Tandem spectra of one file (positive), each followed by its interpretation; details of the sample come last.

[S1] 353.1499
++++ (70-100%):
353.1498 [precursor]
++ (10-30%):
182.0813 [C9H12NO3+]; 335.1387 [C20H19N2O3+ (H2O lost)]
+ (0-10%):
325.1542 [C19H21N2O3+ (CO lost)]; 144.0799 [C10H10N+]; 146.0601 [C9H8NO+]; 212.1069 [C14H14NO+]; 252.1027; 336.1242; 311.1405; 184.1121 [C13H14N+]; 142.0488 [C6H8NO3+]; 307.1444 [C19H19N2O2+ (CH2O2 lost)]; 98.0595 [C5H8NO+]
Interpretation: Ion C20H21N2O4+, likely [M+H]+ of C20H20N2O4; structure open. Confidence 0.95. RT = 8.1 min

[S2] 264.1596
++++ (70-100%):
264.1597 [precursor]
+++ (30-70%):
140.0341 [C6H6NO3+]
++ (10-30%):
154.0496 [C7H8NO3+]; 168.0650 [C8H10NO3+ (C7H12 lost)]
+ (0-10%):
182.0807 [C9H12NO3+ (C6H10 lost)]; 180.0649 [C9H10NO3+ (C6H12 lost)]; 69.0698; 83.0853; 194.0805 [C10H12NO3+ (C5H10 lost)]
Interpretation: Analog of 2-hydroxy-6,6a,8,10-tetramethyl-6,7,8,9,10,10a-hexahydroisochromeno[4,3-c]pyridin-1-one (CC1CC(C)C2c3c(ccn(O)c3=O)OC(C)C2(C)C1); mass difference -14.0157, -CH2. Likely C15H21NO3, observed as [M+H]+. Probably one CH2 fewer (demethylated form or lower homolog); the site is not known. The formula is firmer than the structure. RT = 8.1 min

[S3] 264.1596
++++ (70-100%):
140.0342 [C6H6NO3+]
++ (10-30%):
154.0491 [C7H8NO3+]; 168.0652 [C8H10NO3+ (C7H12 lost)]; 55.0536
+ (0-10%):
182.0796 [C9H12NO3+ (C6H10 lost)]; 264.1594 [precursor]; 180.0638; 69.0697
Interpretation: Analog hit: 2-hydroxy-6,6a,8,10-tetramethyl-6,7,8,9,10,10a-hexahydroisochromeno[4,3-c]pyridin-1-one | CC1CC(C)C2c3c(ccn(O)c3=O)OC(C)C2(C)C1 | [M+H]+ | delta -14.0157 | -CH2. That gives C15H21NO3 ([M+H]+). Reads as one CH2 fewer (demethylated form or lower homolog). The link is tentative. RT = 8.1 min

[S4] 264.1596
++++ (70-100%):
140.0342 [C6H6NO3+]
++ (10-30%):
154.0496 [C7H8NO3+]; 168.0653 [C8H10NO3+ (C7H12 lost)]
+ (0-10%):
55.0539 [C4H7+]; 182.0809 [C9H12NO3+ (C6H10 lost)]; 180.0654 [C9H10NO3+ (C6H12 lost)]; 264.1594 [precursor]; 69.0698 [C5H9+]; 83.0853
Interpretation: Composition C15H22NO3+; not identified further. Confidence 0.98. RT = 8.2 min

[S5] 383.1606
++++ (70-100%):
355.1657 [C20H23N2O4+ (CO lost)]
+++ (30-70%):
337.1550 [C20H21N2O3+ (CH2O2 lost)]
++ (10-30%):
365.1498 [C21H21N2O4+ (H2O lost)]; 383.1602 [precursor]; 215.1305 [C14H17NO+•]; 182.0813 [C9H12NO3+]; 254.1177 [C16H16NO2+]; 216.1382 [C14H18NO+]; 184.0756 [C12H10NO+]
Interpretation: Ion C21H23N2O5+, likely [M+H]+ of C21H22N2O5; structure open. Confidence 0.97. RT = 7.9 min.
Structure candidates for C21H22N2O5 [M+H]+, most likely first: 3-hydroxysperadine A, CC(O)=C1C(=O)C2C3C(Cc4cccc5c4C3(O)C(=O)N5C)C(C)(C)N2C1=O: 30%; something else: 70%

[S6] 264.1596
++++ (70-100%):
140.0339 [C6H6NO3+]; 136.0393 [C7H6NO2+]
+++ (30-70%):
55.0539 [C4H7+]; 55.0174 [C3H3O+]; 95.0364 [C5H5NO+•]; 122.0235 [C6H4NO2+]; 123.0308 [C6H5NO2+•]
++ (10-30%):
80.0496 [C5H6N+]; 41.0380 [C3H5+]; 68.0124 [C3H2NO+]; 42.0335 [C2H4N+]; 108.0438 [C6H6NO+]; 148.0387 [C8H6NO2+]; 98.0234 [C4H4NO2+]
Interpretation: Composition C15H22NO3+; not identified further. Confidence 0.97. RT = 8.1 min

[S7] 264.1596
++++ (70-100%):
136.0392 [C7H6NO2+]; 140.0338 [C6H6NO3+]
+++ (30-70%):
55.0541 [C4H7+]; 55.0176 [C3H3O+]; 122.0234 [C6H4NO2+]; 123.0308 [C6H5NO2+•]
++ (10-30%):
68.0124 [C3H2NO+]; 95.0359 [C5H5NO+•]; 53.0385 [C4H5+]; 86.0225 [C3H4NO2+]; 41.0380 [C3H5+]; 154.0488 [C7H8NO3+]; 98.0232 [C4H4NO2+]; 148.0392 [C8H6NO2+]
Interpretation: Ion C15H22NO3+, likely [M+H]+ of C15H21NO3; structure open. Confidence 0.95. RT = 8.1 min.
Structure candidates for C15H21NO3 [M+H]+, most likely first: Pyridoxatin, C=CC1CC(C)CC(C)C1c1c(O)ccn(O)c1=O: 48%; C=C(C)C1CCC(C)CC1c1c(O)ccn(O)c1=O: 6%; CC1CCC2C(C1)c1c(ccn(O)c1=O)OC2(C)C: 6%; something else: 40%

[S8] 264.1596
++++ (70-100%):
140.0343 [C6H6NO3+]
++ (10-30%):
154.0496 [C7H8NO3+]; 168.0652 [C8H10NO3+ (C7H12 lost)]
+ (0-10%):
180.0648 [C9H10NO3+ (C6H12 lost)]; 69.0698 [C5H9+]; 182.0807 [C9H12NO3+ (C6H10 lost)]; 264.1590 [precursor]; 55.0539 [C4H7+]; 83.0855
Interpretation: Composition C15H22NO3+; not identified further. Confidence 0.98. RT = 8.1 min

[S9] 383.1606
++++ (70-100%):
355.1654 [C20H23N2O4+ (CO lost)]
+++ (30-70%):
337.1545 [C20H21N2O3+ (CH2O2 lost)]
++ (10-30%):
215.1306 [C14H17NO+•]; 254.1176 [C16H16NO2+]; 365.1494 [C21H21N2O4+ (H2O lost)]; 216.1383 [C14H18NO+]; 383.1613 [precursor]
+ (0-10%):
214.1219 [C14H16NO+]; 182.0813 [C9H12NO3+]; 184.0758 [C12H10NO+]; 174.0912
Interpretation: Ion C21H23N2O5+, likely [M+H]+ of C21H22N2O5; structure open. Confidence 0.97. RT = 8.1 min.
Structure candidates for C21H22N2O5 [M+H]+, most likely first: 3-hydroxysperadine A, CC(O)=C1C(=O)C2C3C(Cc4cccc5c4C3(O)C(=O)N5C)C(C)(C)N2C1=O: 30%; something else: 70%

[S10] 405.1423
++++ (70-100%):
387.1310 [C21H20N2NaO4+ (H2O lost)]; 377.1467 [C20H22N2NaO4+ (CO lost)]; 224.0685 [C12H11NNaO2+]
+++ (30-70%):
405.1419 [precursor]; 363.1295 [C19H20N2NaO4+ (C2H2O lost)]; 135.0047 [C5H4NaO3+]; 302.0777 [C17H13NNaO3+]
++ (10-30%):
359.1360 [C20H20N2NaO3+ (CH2O2 lost)]; 216.1380 [C14H18NO+]; 293.1252 [C16H18N2NaO2+]; 162.0167; 204.0656 [C11H10NO3+]; 332.1407; 203.0559
Interpretation: Ion C21H22N2NaO5+, likely [M+Na]+ of C21H22N2O5; structure open. Another ion of the same compound would help confirm this. Confidence 0.91. RT = 8.0 min

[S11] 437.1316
++++ (70-100%):
295.1049 [C15H16N2NaO3+]
+++ (30-70%):
437.1319 [precursor]; 405.1051 [C20H18N2NaO6+ (CH4O lost)]
+ (0-10%):
265.1302 [C15H18N2NaO+]; 392.1979; 277.0951; 293.1234; 308.0884; 291.1097; 213.1217; 296.1107
Interpretation: Ion C21H22N2NaO7+, likely [M+Na]+ of C21H22N2O7; structure open. Confidence 0.92. RT = 7.8 min

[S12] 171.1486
++++ (70-100%):
55.0545 [C4H7+]; 72.0441 [C3H6NO+ (C6H13N lost)]
+++ (30-70%):
41.0380 [C3H5+]
++ (10-30%):
46.0648 [C2H8N+]; 60.9860; 129.0733
Interpretation: Ion C9H19N2O+, likely [M+H]+ of C9H18N2O; structure open. Confidence 0.97. RT = 7.9 min.
Structure candidates for C9H18N2O [M+H]+, most likely first: 3-Cyclohexyl-1,1-dimethylurea, CN(C)C(=O)NC1CCCCC1: 28%; something else: 72%

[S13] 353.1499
++++ (70-100%):
144.0806 [C10H10N+]
+++ (30-70%):
146.0597 [C9H8NO+]
++ (10-30%):
182.0813 [C9H12NO3+]; 143.0728 [C10H9N+•]
+ (0-10%):
140.0342 [C6H6NO3+]; 192.0666; 212.1074; 172.1118 [C12H14N+]; 198.1273 [C14H16N+]; 148.0757 [C9H10NO+]; 170.0597 [C11H8NO+]; 140.0697 [C7H10NO2+]; 98.0601 [C5H8NO+]; 224.1087
Interpretation: Ion C20H21N2O4+, likely [M+H]+ of C20H20N2O4; structure open. Confidence 0.95. RT = 8.1 min

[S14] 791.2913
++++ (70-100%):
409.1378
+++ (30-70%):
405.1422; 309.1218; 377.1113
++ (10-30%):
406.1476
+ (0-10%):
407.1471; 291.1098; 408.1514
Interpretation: Unassigned. RT = 8.0 min

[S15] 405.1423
++++ (70-100%):
377.1465 [C20H22N2NaO4+ (CO lost)]
+++ (30-70%):
173.0830 [C11H11NO+•]; 387.1326; 162.0138; 174.1255; 405.1458; 359.1373; 276.0590; 293.1241 [C16H18N2NaO2+]; 224.0683 [C12H11NNaO2+]; 346.1214
++ (10-30%):
158.0965 [C11H12N+]; 302.0825; 174.0900 [C11H12NO+]
Interpretation: Ion C21H22N2NaO5+, likely [M+Na]+ of C21H22N2O5; structure open. Another ion of the same compound would help confirm this. Confidence 0.91. RT = 8.1 min

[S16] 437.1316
++++ (70-100%):
277.0922 [C12H16NNaO5+•]; 295.1054 [C15H16N2NaO3+]; 165.0143
++ (10-30%):
291.1112 [C18H15N2O2+]; 178.0846; 361.2558; 277.2341; 391.1210
+ (0-10%):
278.0843; 61.0225; 277.8905; 244.7721; 181.8323; 265.1312
Interpretation: Composition C21H22N2NaO7+; not identified further. Another ion of the same compound would help confirm this. Confidence 0.94. RT = 7.8 min

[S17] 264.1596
++++ (70-100%):
140.0342 [C6H6NO3+]
+++ (30-70%):
136.0392 [C7H6NO2+]; 55.0540 [C4H7+]; 55.0176 [C3H3O+]; 123.0312 [C6H5NO2+•]
++ (10-30%):
122.0234 [C6H4NO2+]; 95.0362 [C5H5NO+•]; 148.0389 [C8H6NO2+]; 68.0126 [C3H2NO+]; 41.0379 [C3H5+]; 98.0231 [C4H4NO2+]; 108.0439 [C6H6NO+]
+ (0-10%):
42.0331 [C2H4N+]; 71.0124 [C3H3O2+]
Interpretation: Composition C15H22NO3+; not identified further. Confidence 0.97. RT = 8.2 min

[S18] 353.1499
++++ (70-100%):
144.0805 [C10H10N+]
+++ (30-70%):
146.0599 [C9H8NO+]
++ (10-30%):
143.0732 [C10H9N+•]; 170.0595 [C11H8NO+]
+ (0-10%):
182.0805 [C9H12NO3+]; 140.0332 [C6H6NO3+]; 170.0955 [C12H12N+]; 140.0702 [C7H10NO2+]; 252.1026; 98.0227 [C4H4NO2+]; 192.0656 [C10H10NO3+]; 148.0753 [C9H10NO+]; 186.1278 [C13H16N+]; 212.1067 [C14H14NO+]
Interpretation: Ion C20H21N2O4+, likely [M+H]+ of C20H20N2O4; structure open. Confidence 0.95. RT = 8.0 min

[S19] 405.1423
++++ (70-100%):
377.1462 [C15H18FN8O3+ (CO lost)]; 405.1413 [precursor]; 224.0686 [C7H7FN7O+]
+++ (30-70%):
359.1342 [C15H17N7O4+•]; 293.1253; 387.1309 [C16H16FN8O3+ (H2O lost)]; 184.0765 [C9H11FNO2+]; 174.0897; 162.0147
++ (10-30%):
186.0530; 204.0618 [C7H6N7O+]; 363.1302 [C14H16FN8O3+ (C2H2O lost)]; 321.1218 [C12H14FN8O2+ (C4H4O2 lost)]; 202.0478
Interpretation: Precursor ion composition C16H18FN8O4+; no structure assigned. May be an in-source fragment of S14. RT = 7.9 min

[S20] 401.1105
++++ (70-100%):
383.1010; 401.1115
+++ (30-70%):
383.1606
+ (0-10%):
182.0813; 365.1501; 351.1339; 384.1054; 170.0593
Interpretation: Not annotated. RT = 8.2 min

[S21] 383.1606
++++ (70-100%):
355.1656 [C20H23N2O4+ (CO lost)]
+++ (30-70%):
337.1548 [C20H21N2O3+ (CH2O2 lost)]
++ (10-30%):
365.1497 [C21H21N2O4+ (H2O lost)]; 215.1305 [C14H17NO+•]; 254.1176 [C16H16NO2+]; 216.1379 [C14H18NO+]
+ (0-10%):
383.1604 [precursor]; 182.0805 [C9H12NO3+]
Interpretation: Ion C21H23N2O5+, likely [M+H]+ of C21H22N2O5; structure open. Confidence 0.97. RT = 8.0 min.
Structure candidates for C21H22N2O5 [M+H]+, most likely first: 3-hydroxysperadine A, CC(O)=C1C(=O)C2C3C(Cc4cccc5c4C3(O)C(=O)N5C)C(C)(C)N2C1=O: 30%; something else: 70%

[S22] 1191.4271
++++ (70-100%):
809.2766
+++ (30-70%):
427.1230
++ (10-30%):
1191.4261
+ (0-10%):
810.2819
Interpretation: No confident match or formula. RT = 7.9 min

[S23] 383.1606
++++ (70-100%):
355.1645 [C20H23N2O4+ (CO lost)]
+++ (30-70%):
337.1543 [C20H21N2O3+ (CH2O2 lost)]; 215.1307 [C14H17NO+•]
++ (10-30%):
365.1490 [C21H21N2O4+ (H2O lost)]; 182.0805 [C9H12NO3+]; 383.1603 [precursor]; 216.1375 [C14H18NO+]; 254.1177 [C16H16NO2+]
+ (0-10%):
338.1513; 176.1434; 305.1280; 220.1081; 211.0975; 172.1134
Interpretation: Composition C21H23N2O5+; not identified further. Confidence 1.00. RT = 8.2 min

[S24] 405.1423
++++ (70-100%):
171.0797 [C12H11O+]; 266.1165 [C17H16NO2+]; 224.0670 [C12H11NNaO2+]; 293.1229; 221.1335
+++ (30-70%):
137.0458 [C7H7NO2+•]; 387.1279; 183.9642; 266.1440; 264.1484; 233.1315 [C18H17+]; 196.0753 [C13H10NO+]; 216.1372 [C14H18NO+]; 188.1011
Interpretation: Ion C21H22N2NaO5+, likely [M+Na]+ of C21H22N2O5; structure open. Another ion of the same compound would help confirm this. Confidence 0.91. RT = 8.1 min

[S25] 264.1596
++++ (70-100%):
264.1601 [precursor]
+++ (30-70%):
140.0344 [C6H6NO3+]
++ (10-30%):
154.0498 [C7H8NO3+]; 168.0654 [C8H10NO3+ (C7H12 lost)]
+ (0-10%):
182.0811 [C9H12NO3+ (C6H10 lost)]; 180.0655 [C9H10NO3+ (C6H12 lost)]; 208.0968 [C11H14NO3+ (C4H8 lost)]; 55.0539
Interpretation: Composition C15H22NO3+; not identified further. Confidence 0.98. RT = 8.2 min

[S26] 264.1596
++++ (70-100%):
264.1601 [precursor]
+++ (30-70%):
140.0341 [C6H6NO3+]
++ (10-30%):
154.0496 [C7H8NO3+]; 168.0652 [C8H10NO3+ (C7H12 lost)]
+ (0-10%):
182.0806 [C9H12NO3+ (C6H10 lost)]; 194.0821; 208.0964 [C11H14NO3+ (C4H8 lost)]; 180.0656 [C9H10NO3+ (C6H12 lost)]; 196.0963 [C10H14NO3+ (C5H8 lost)]
Interpretation: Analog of 2-hydroxy-6,6a,8,10-tetramethyl-6,7,8,9,10,10a-hexahydroisochromeno[4,3-c]pyridin-1-one (CC1CC(C)C2c3c(ccn(O)c3=O)OC(C)C2(C)C1); mass difference -14.0157, -CH2. So [M+H]+ of C15H21NO3. Suggests one CH2 fewer (demethylated form or lower homolog). The link is tentative. RT = 8.1 min

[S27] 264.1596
++++ (70-100%):
264.1597 [precursor]
+++ (30-70%):
140.0338 [C6H6NO3+]
++ (10-30%):
154.0495 [C7H8NO3+]
+ (0-10%):
168.0658 [C8H10NO3+ (C7H12 lost)]; 182.0805 [C9H12NO3+ (C6H10 lost)]; 194.0806 [C10H12NO3+ (C5H10 lost)]; 208.0951; 69.0698
Interpretation: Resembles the [M+H]+ spectrum of 2-hydroxy-6,6a,8,10-tetramethyl-6,7,8,9,10,10a-hexahydroisochromeno[4,3-c]pyridin-1-one (CC1CC(C)C2c3c(ccn(O)c3=O)OC(C)C2(C)C1, m/z 278.1751); the precursor differs by -CH2. Formula C15H21NO3, [M+H]+. Reads as one CH2 fewer (demethylated form or lower homolog). Treat the relationship as a lead only. RT = 8.1 min

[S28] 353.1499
++++ (70-100%):
144.0802 [C10H10N+]
+++ (30-70%):
146.0598 [C9H8NO+]
++ (10-30%):
212.1062 [C14H14NO+]; 148.0758 [C9H10NO+]
+ (0-10%):
186.1270 [C13H16N+]; 198.1276 [C14H16N+]; 190.0855 [C11H12NO2+]; 192.0648 [C10H10NO3+]; 170.0957 [C12H12N+]; 143.0724; 252.1015 [C16H14NO2+]; 127.0534 [C10H7+]; 170.0592 [C11H8NO+]; 98.0224 [C4H4NO2+]
Interpretation: Ion C20H21N2O4+, likely [M+H]+ of C20H20N2O4; structure open. Confidence 0.93. RT = 8.1 min

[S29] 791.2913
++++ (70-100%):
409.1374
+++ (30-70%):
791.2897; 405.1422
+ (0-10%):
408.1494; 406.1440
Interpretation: No annotation. RT = 8.0 min

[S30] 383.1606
++++ (70-100%):
182.0809 [C9H12NO3+]; 383.1605 [precursor]
+++ (30-70%):
184.0757 [C12H10NO+]; 355.1650 [C20H23N2O4+ (CO lost)]
++ (10-30%):
365.1489 [C21H21N2O4+ (H2O lost)]; 337.1549 [C20H21N2O3+ (CH2O2 lost)]
+ (0-10%):
215.1298; 226.1221 [C15H16NO+]; 254.1165 [C16H16NO2+]; 347.1382 [C21H19N2O3+ (2 H2O lost)]; 216.1381 [C14H18NO+]; 98.0598
Interpretation: Level 4: C21H22N2O5 | [M+H]+. RT = 7.9 min

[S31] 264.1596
++++ (70-100%):
140.0344 [C6H6NO3+]; 136.0395 [C7H6NO2+]
+++ (30-70%):
55.0541 [C4H7+]; 55.0177 [C3H3O+]; 123.0312 [C6H5NO2+•]; 95.0363 [C5H5NO+•]; 122.0237 [C6H4NO2+]
++ (10-30%):
68.0126 [C3H2NO+]; 148.0393 [C8H6NO2+]; 41.0380 [C3H5+]; 108.0442 [C6H6NO+]; 67.0411; 71.0125 [C3H3O2+]; 98.0233 [C4H4NO2+]
Interpretation: Composition C15H22NO3+; not identified further. Confidence 0.97. RT = 8.2 min

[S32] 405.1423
++++ (70-100%):
377.1464 [C20H22N2NaO4+ (CO lost)]
+++ (30-70%):
405.1408 [precursor]; 387.1325; 174.0898 [C11H12NO+]
++ (10-30%):
363.1318; 224.0684 [C12H11NNaO2+]; 204.0625 [C9H11NNaO3+]; 359.1373; 158.0960 [C11H12N+]; 321.1198 [C17H18N2NaO3+ (C4H4O2 lost)]; 184.0754 [C12H10NO+]; 331.1081 [C20H15N2O3+ (CH7NaO2 lost)]
+ (0-10%):
335.1386 [C20H19N2O3+ (CH3NaO2 lost)]; 293.1883
Interpretation: Ion C21H22N2NaO5+, likely [M+Na]+ of C21H22N2O5; structure open. Another ion of the same compound would help confirm this. Confidence 0.91. RT = 8.0 min

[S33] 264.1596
++++ (70-100%):
264.1597 [precursor]
+++ (30-70%):
140.0342 [C6H6NO3+]
++ (10-30%):
154.0497 [C7H8NO3+]; 168.0654 [C8H10NO3+ (C7H12 lost)]
+ (0-10%):
182.0809 [C9H12NO3+ (C6H10 lost)]; 180.0652 [C9H10NO3+ (C6H12 lost)]; 208.0965 [C11H14NO3+ (C4H8 lost)]
Interpretation: Composition C15H22NO3+; not identified further. Confidence 0.98. RT = 8.2 min

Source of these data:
Source: Aspergillus section Flavi
Mass spectrometer: Agilent Quadrupole Time-of-Flight LC/MS
Sample metadata: material: agar culture plugs; time: 7 days; extract: isopropanol:ethyl acetate (1:3) with 1% formic acid; medium: Czapek yeast agar (CYA)
Dataset: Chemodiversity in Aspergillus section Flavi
